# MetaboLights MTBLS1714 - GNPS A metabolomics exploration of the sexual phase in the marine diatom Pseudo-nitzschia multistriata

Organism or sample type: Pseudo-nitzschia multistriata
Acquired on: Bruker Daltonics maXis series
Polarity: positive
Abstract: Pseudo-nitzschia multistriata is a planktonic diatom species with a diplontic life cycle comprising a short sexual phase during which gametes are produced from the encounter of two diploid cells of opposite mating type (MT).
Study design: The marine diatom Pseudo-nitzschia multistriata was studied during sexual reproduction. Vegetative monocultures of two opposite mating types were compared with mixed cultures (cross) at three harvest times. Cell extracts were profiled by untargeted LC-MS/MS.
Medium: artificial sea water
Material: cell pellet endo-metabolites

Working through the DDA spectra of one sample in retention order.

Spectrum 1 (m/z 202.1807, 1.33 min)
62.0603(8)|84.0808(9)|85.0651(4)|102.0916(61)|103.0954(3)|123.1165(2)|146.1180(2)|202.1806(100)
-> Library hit: 4-Hydroxy-1-(2-hydroxyethyl)-2,2,6,6-tetramethylpiperidine; C11H23NO2; [M+H]+; OC1CC(C)(C)N(CCO)C(C)(C)C1.
Peak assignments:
  m/z 62.0603 C2H8NO+
  m/z 84.0808 C5H10N+ tetrahydropyridinium (piperidine type)
  m/z 85.0651 C5H9O+
  m/z 102.0916 C5H12NO+
  m/z 123.1165 C9H15+ (C2H9NO2 lost)
  m/z 146.1180 C7H16NO2+ (C4H8 lost)
  m/z 202.1806 precursor

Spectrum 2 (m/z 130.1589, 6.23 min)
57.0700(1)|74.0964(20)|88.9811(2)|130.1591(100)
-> Composition C8H20N+; not identified further. Class: Organonitrogen compounds.
Peak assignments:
  m/z 57.0700 C4H9+ (C4H11N lost)
  m/z 74.0964 C4H12N+ (C4H8 lost)
  m/z 130.1591 precursor

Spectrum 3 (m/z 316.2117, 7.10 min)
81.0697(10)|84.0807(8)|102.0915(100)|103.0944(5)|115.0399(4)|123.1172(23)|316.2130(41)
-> Ion C16H30NO5+, likely [M+H]+ of C16H29NO5; structure open. Class: Fatty Acyls.
Peak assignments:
  m/z 81.0697 C6H9+
  m/z 84.0807 C5H10N+
  m/z 102.0915 C5H12NO+
  m/z 115.0399 C5H7O3+
  m/z 123.1172 C9H15+
  m/z 316.2130 precursor
Possible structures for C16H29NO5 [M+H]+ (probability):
  COC(=O)CCC(=O)OCCN1C(C)(C)CC(O)CC1(C)C (0.06)
  CC1(C)CC(OC(=O)CCCC(=O)O)CC(C)(C)N1CCO (in silico) (0.03)
  COC(=O)CCC(=O)OC1CC(C)(C)N(CCO)C(C)(C)C1 (in silico) (0.03)
  other (0.88)
